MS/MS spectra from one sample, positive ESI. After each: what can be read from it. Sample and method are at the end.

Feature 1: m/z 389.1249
389.125 100 C20H21O8+ (precursor)
374.098 4
373.095 4
360.082 4
359.118 1
359.077 21 C18H15O8+
359.041 2
356.088 2
344.051 1
343.078 1 C18H15O7+
343.047 1
342.070 1
341.066 7 C18H13O7+
328.090 1
317.060 1
302.097 1
169.015 2
163.074 2 C10H11O2+
Assignment: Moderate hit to 5-Demethylnobiletin, COc1ccc(-c2cc(=O)c3c(O)c(OC)c(OC)c(OC)c3o2)cc1OC; C20H20O8 as [M+H]+. The formula is firmer than the structure. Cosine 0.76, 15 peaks. It comes off at 6.0 min.

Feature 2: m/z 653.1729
653.174 5 C29H33O17+ (precursor)
558.062 3
389.101 4
349.084 6
348.077 14
347.078 100 C10H19O13+
333.052 5
332.052 11
318.034 3
261.039 4
127.034 4
103.036 3
81.029 7
Assignment: Likely formula C29H32O17 ([M+H]+, ion C29H33O17+). It comes off at 3.0 min.
Ranked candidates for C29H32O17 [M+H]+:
- COc1cc(-c2oc3c(OC)c(O)cc(O)c3c(=O)c2OC2OC(COC(=O)CC(C)(O)CC(=O)O)C(O)C(O)C2O)ccc1O, p=29%
- COc1cc(-c2oc3cc(O)c(OC)c(O)c3c(=O)c2OC2OC(COC(=O)CC(C)(O)CC(=O)O)C(O)C(O)C2O)ccc1O (in silico), p=7%
- something else, p=64%

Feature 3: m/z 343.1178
343.120 100 C19H19O6+ (precursor)
330.072 16
328.101 11
315.069 4
314.066 3
314.034 3
313.073 67 C17H13O6+
312.063 10
287.051 5
285.076 10 C16H13O5+
284.077 10
280.951 5
269.045 3 C15H9O5+
251.964 4
199.045 4
195.031 3
191.907 3
133.022 3
Assignment: Likely formula C19H18O6 ([M+H]+, ion C19H19O6+). Class: Flavonoids. It comes off at 4.9 min.
Ranked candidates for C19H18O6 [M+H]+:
- 6-Demethoxytangeretin, COc1ccc(-c2cc(=O)c3c(OC)cc(OC)c(OC)c3o2)cc1, p=38%
- Scutellarein tetramethyl ether, COc1ccc(-c2cc(=O)c3c(OC)c(OC)c(OC)cc3o2)cc1, p=3%
- something else, p=59%

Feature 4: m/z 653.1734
349.079 5
348.081 24
347.077 100 C17H15O8+
332.054 11
301.029 4
145.048 7 C6H9O4+
127.033 7
Assignment: Composition C29H33O17+; not identified further. It comes off at 2.9 min.

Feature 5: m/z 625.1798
622.032 4
480.121 5
479.118 13 C22H23O12+
450.525 4
318.076 18
317.068 100 C9H17O12+
317.016 6
302.040 5
271.067 5 C8H15O10+
267.192 3
185.010 5
136.075 3
129.049 4
85.025 5
75.041 3
Assignment: Composition C28H33O16+; not identified further. It comes off at 2.7 min.

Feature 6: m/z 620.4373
620.437 100 C32H62NO10+ (precursor)
604.415 14
603.407 25 C32H59O10+
492.281 5 C23H42NO10+
397.248 4
278.221 4
277.216 22 C18H29O2+
234.201 4
233.188 13
221.146 7
209.123 6
177.111 4
165.090 9 C10H13O2+
147.077 10
133.083 13
131.076 5
121.063 6 C8H9O+
89.055 13
Assignment: Composition C32H62NO10+; not identified further. It comes off at 7.5 min.

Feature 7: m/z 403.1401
403.139 100 C21H23O8+ (precursor)
388.114 18
375.090 5
374.097 29
373.093 59 C19H17O8+
373.049 10
358.111 5
358.061 10
355.105 8
354.932 7
330.070 5
327.049 6
316.962 7
303.040 5
301.056 6
258.050 6
183.027 10 C8H7O5+
168.024 5
Assignment: Likely formula C21H22O8 ([M+H]+, ion C21H23O8+). It comes off at 5.2 min.
Ranked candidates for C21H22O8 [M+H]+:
- Nobiletin, COc1ccc(-c2cc(=O)c3c(OC)c(OC)c(OC)c(OC)c3o2)cc1OC, p=26%
- COc1ccc(OC)c(-c2cc(=O)c3c(OC)c(OC)c(OC)c(OC)c3o2)c1, p=12%
- 3-Methoxytangeretin, COc1ccc(-c2oc3c(OC)c(OC)c(OC)c(OC)c3c(=O)c2OC)cc1, p=3%
- something else, p=59%

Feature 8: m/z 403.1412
403.140 100 C21H23O8+ (precursor)
388.119 9
387.095 2
375.094 3
374.099 10
373.094 53 C19H17O8+
357.062 2
355.098 2
345.094 2 C18H17O7+
327.089 3
286.080 2
259.060 2
258.051 2
211.025 4
193.006 3
186.015 2
183.029 4 C8H7O5+
165.054 3 C9H9O3+
Assignment: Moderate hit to Nobiletin, O=c1cc(-c2ccc(OC)c(OC)c2)oc2c(OC)c(OC)c(OC)c(OC)c12; C21H22O8 as [M+H]+. The formula is firmer than the structure. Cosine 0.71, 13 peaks. It comes off at 5.3 min.

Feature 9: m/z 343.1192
343.120 100 C19H19O6+ (precursor)
329.102 1
328.096 3
327.087 5 C18H15O6+
314.078 5
313.072 23 C17H13O6+
311.094 2
310.076 1
309.076 1 C18H13O5+
299.092 4 C17H15O5+
298.081 1
297.077 4 C17H13O5+
286.078 1
285.078 7
284.068 2
282.089 4
281.082 2 C17H13O4+
256.075 2
Assignment: Level 3: C19H18O6 | [M+H]+ | Scutellarein tetramethyl ether or isomer | c1(OC)c(OC)cc2oc(-c3ccc(OC)cc3)cc(=O)c2c1OC. It comes off at 5.3 min.

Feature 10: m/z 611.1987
466.144 5
465.139 19 C22H25O11+
449.145 8 C22H25O10+
431.134 7 C22H23O9+
413.125 5
345.100 6 C11H21O12+
304.091 18
303.087 100 C16H15O6+
301.070 3
195.030 4 C9H7O5+
177.053 10 C10H9O3+
153.016 10
147.063 9
129.053 12 C6H9O3+
85.025 10
Assignment: [M+H]+, C28H34O15, O1c2cc(OC3OC(COC4OC(C)C(O)C(O)C4O)C(O)C(O)C3O)cc(O)c2C(=O)CC1c1ccc(OC)c(O)c1, Hesperidin [level 2] Ambiguous: 7-[(2-O-alpha-L-Rhamnopyranosyl-beta-D-glucopyranosyl)oxy]-4',5-dihydroxy-3'-methoxyflavanone (COc1cc(C2CC(=O)c3c(O)cc(OC4OC(CO)C(O)C(O)C4OC4OC(C)C(O)C(O)C4O)cc3O2)ccc1O) fits too. It comes off at 2.8 min.

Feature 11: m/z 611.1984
609.183 17
465.140 18 C22H25O11+
464.127 5
463.125 33
449.150 7
431.137 6 C15H27O14+
345.098 7 C18H17O7+
304.092 15
303.087 100 C16H15O6+
302.077 8
301.070 50 C16H13O6+
286.050 9
258.056 5
177.054 10 C10H9O3+
153.017 14 C7H5O4+
147.062 9
129.052 13
85.024 11
Assignment: Level 3: C28H34O15 | [M+H]+ | Hesperidin or isomer | COc1ccc(C2CC(=O)c3c(O)cc(OC4OC(COC5OC(C)C(O)C(O)C5O)C(O)C(O)C4O)cc3O2)cc1O The isomer Neohesperidin (COc1ccc(C2CC(=O)c3c(O)cc(OC4OC(CO)C(O)C(O)C4OC4OC(C)C(O)C(O)C4O)cc3O2)cc1O) fits about as well. It comes off at 2.7 min.

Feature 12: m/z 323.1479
323.146 100 C15H24NaO6+ (precursor)
321.237 6
259.984 7
209.117 6 C12H17O3+
207.102 5 C12H15O3+
145.060 10 C8H10NaO+
101.019 11 C2H6NaO3+
Assignment: Likely formula C15H24O6 ([M+Na]+, ion C15H24NaO6+). Another ion of the same compound would help confirm this. It comes off at 5.9 min.

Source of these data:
Organism or sample type: Citrus sinensis
MS platform: maXis 4G
Extract: ethanol (100%)
Material: leaf
Data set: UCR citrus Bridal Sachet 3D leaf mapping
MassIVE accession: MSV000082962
